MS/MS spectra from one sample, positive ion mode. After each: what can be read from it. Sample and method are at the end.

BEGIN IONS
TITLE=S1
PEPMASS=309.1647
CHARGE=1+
72.081 16
81.034 15 C5H5O+
84.081 100 C5H10N+
110.060 16 C6H8NO+ loss of C6H17NO6
112.112 28
128.070 86 C6H10NO2+ loss of C6H15NO5
129.139 29
130.086 43 C6H12NO2+ loss of C6H13NO5
147.113 13 C6H15N2O2+ loss of C6H10O5
216.123 22
225.123 73 C11H17N2O3+ loss of CH8O4
226.071 17
237.087 27
273.144 50 C12H21N2O5+ loss of 2 H2O
274.091 15
291.155 22 C12H23N2O6+ loss of H2O
292.102 31
309.165 37 C12H25N2O7+ (precursor)
END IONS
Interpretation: C12H24N2O7, [M+H]+: fructosyl-lysine or an isomer (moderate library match). NC(CCCCNCC(=O)C(O)C(O)C(O)CO)C(=O)O. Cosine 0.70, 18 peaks. RT = 18 s

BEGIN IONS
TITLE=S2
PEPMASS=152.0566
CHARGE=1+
56.965 1
69.034 1
79.018 1
87.044 1
100.024 1
105.003 1
109.051 1 C4H5N4+ loss of HNCO
110.035 12 C4H4N3O+ loss of CH2N2
128.019 1
128.045 5
133.032 1
135.030 3 C5H3N4O+ loss of NH3
136.014 1
152.057 100 C5H6N5O+ (precursor)
END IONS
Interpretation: The ion is C5H6N5O+. Class: Imidazopyrimidines. RT = 23 s

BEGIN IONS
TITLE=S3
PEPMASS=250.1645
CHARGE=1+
70.065 7 C4H8N+ loss of C7H16O5
72.081 9 C4H10N+ loss of C7H14O5
74.060 7 C3H8NO+ loss of C8H16O4
84.081 9 C5H10N+ loss of C6H14O5
86.097 9 C5H12N+ loss of C6H12O5
100.112 6 C6H14N+ loss of C5H10O5
110.071 2
129.102 2
130.086 2
168.102 3
176.092 11 C7H14NO4+ loss of C4H10O
186.112 12 C9H16NO3+ loss of C2H8O2
214.107 5
214.144 7 C11H20NO3+ loss of 2 H2O
232.120 17
232.154 100 C11H22NO4+ loss of H2O
233.156 5
250.165 11 C11H24NO5+ (precursor)
END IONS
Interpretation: Likely formula C11H23NO5 ([M+H]+, ion C11H24NO5+). Class: Organooxygen compounds. RT = 26 s.
Candidates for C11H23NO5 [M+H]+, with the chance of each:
  3-[butyl(methyl)amino]-6-(hydroxymethyl)oxane-2,4,5-triol, CCCCN(C)C1C(O)OC(CO)C(O)C1O, p=0.24
  3,4,5,6-tetrahydroxy-2-(pentylamino)hexanal, CCCCCNC(C=O)C(O)C(O)C(O)CO, p=0.11
  CCC(C)N(C)C1C(O)OC(CO)C(O)C1O, p=0.04
  none of these, p=0.61

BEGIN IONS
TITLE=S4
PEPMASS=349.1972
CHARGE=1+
70.065 6 C4H8N+
72.081 22 C4H10N+
84.081 7 C5H10N+
86.097 20 C5H12N+
105.070 3
150.091 55 C9H12NO+ loss of C6H17NO6
152.107 13 C9H14NO+ loss of C6H15NO6
168.102 8 C9H14NO2+ loss of C6H15NO5
173.129 7 C8H17N2O2+ loss of C7H12O5
186.112 48 C9H16NO3+ loss of C6H13NO4
187.116 4
196.097 7
201.123 14 C9H17N2O3+ loss of C6H12O4
217.155 7 C10H21N2O3+ loss of C5H8O4
249.159 7 C14H21N2O2+ loss of CH8O5
295.164 100 C15H23N2O4+ loss of 3 H2O
313.174 10
331.186 13 C15H27N2O6+ loss of H2O
END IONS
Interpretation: Likely formula C15H28N2O7 ([M+H]+, ion C15H29N2O7+). Class: Carboxylic acids and derivatives. RT = 32 s

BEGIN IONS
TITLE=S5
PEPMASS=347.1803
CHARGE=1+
72.081 27 C4H10N+
84.081 9 C5H10N+
86.096 57 C5H12N+
105.066 6 C3H9N2O2+
116.070 13 C5H10NO2+
150.091 19 C9H12NO+ loss of C6H15NO6
168.102 10 C9H14NO2+ loss of C6H13NO5
185.165 23 C10H21N2O+ loss of C5H6O6
186.112 100 C9H16NO3+ loss of C6H11NO4
186.168 7
201.123 7 C9H17N2O3+ loss of C6H10O4
204.123 14 C9H18NO4+ loss of C6H9NO3
213.160 12 C11H21N2O2+ loss of C4H6O5
215.139 9 C10H19N2O3+ loss of C5H8O4
293.149 48 C15H21N2O4+ loss of 3 H2O
311.159 37 C15H23N2O5+ loss of 2 H2O
329.170 26 C15H25N2O6+ loss of H2O
347.181 9 C15H27N2O7+ (precursor)
END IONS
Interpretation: Likely formula C15H26N2O7 ([M+H]+, ion C15H27N2O7+). Class: Carboxylic acids and derivatives. RT = 33 s

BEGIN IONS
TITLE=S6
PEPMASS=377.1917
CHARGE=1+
70.065 6 C4H8N+
72.081 18 C4H10N+
81.034 6 C5H5O+
84.081 12 C5H10N+
86.096 15 C5H12N+
116.070 32 C5H10NO2+
138.055 4
150.091 15 C9H12NO+
180.102 7 C10H14NO2+ loss of C6H15NO6
198.112 6 C10H16NO3+ loss of C6H13NO5
215.139 15 C10H19N2O3+ loss of C6H10O5
216.123 77 C10H18NO4+ loss of C6H11NO4
293.149 73 C15H21N2O4+ loss of CH8O4
323.160 6 C16H23N2O5+ loss of 3 H2O
341.171 100 C16H25N2O6+ loss of 2 H2O
342.173 5
359.181 28 C16H27N2O7+ loss of H2O
377.192 22 C16H29N2O8+ (precursor)
END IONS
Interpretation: Likely formula C16H28N2O8 ([M+H]+, ion C16H29N2O8+). Class: Carboxylic acids and derivatives. RT = 33 s.
Candidates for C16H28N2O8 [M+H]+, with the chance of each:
  CC(C)C(NCC(=O)C(O)C(O)C(O)CO)C(=O)N1CCCC1C(=O)O (in silico), p=0.09
  CC(C)C(NCC1(O)OC(CO)C(O)C1O)C(=O)N1CCCC1C(=O)O (in silico), p=0.05
  none of these, p=0.86

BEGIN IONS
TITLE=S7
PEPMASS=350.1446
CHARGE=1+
70.065 12 C4H8N+
84.081 5 C5H10N+
86.060 13 C4H8NO+
86.096 7 C5H12N+
110.060 22 C6H8NO+
112.076 7 C6H10NO+
116.070 11 C5H10NO2+
122.060 7 C7H8NO+
136.075 11 C8H10NO+
140.070 43 C7H10NO2+
143.118 4
158.082 4 C7H12NO3+ loss of C7H12O6
185.130 4
189.123 5
230.102 13 C10H16NO5+ loss of C4H8O4
279.136 4
332.133 100 C14H22NO8+ loss of H2O
350.145 17 C14H24NO9+ (precursor)
END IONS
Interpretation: Ion formula probably C14H24NO9+. RT = 42 s

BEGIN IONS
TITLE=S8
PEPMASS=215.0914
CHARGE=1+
70.065 3
72.081 3
81.070 4
84.960 10
86.096 4
95.086 3
109.065 14 C7H9O+ loss of C3H6O4
137.060 17 C8H9O2+ loss of C2H6O3
151.076 10 C9H11O2+ loss of CH2O2 + H2O
155.070 100 C8H11O3+ loss of C2H4O2
156.102 12
157.026 17
169.086 4 C9H13O3+ loss of CH2O2
174.114 3
176.938 4
192.061 3
194.948 3
197.081 9 C10H13O4+ loss of H2O
END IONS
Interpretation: Likely formula C10H14O5 ([M+H]+, ion C10H15O5+). RT = 63 s

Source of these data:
Source: Rattus norvegicus
Mass spectrometer: maXis
Material: feces
Method: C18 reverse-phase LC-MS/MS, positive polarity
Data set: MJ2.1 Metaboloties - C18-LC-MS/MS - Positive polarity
Keywords: MJ2.1 metabolites
MassIVE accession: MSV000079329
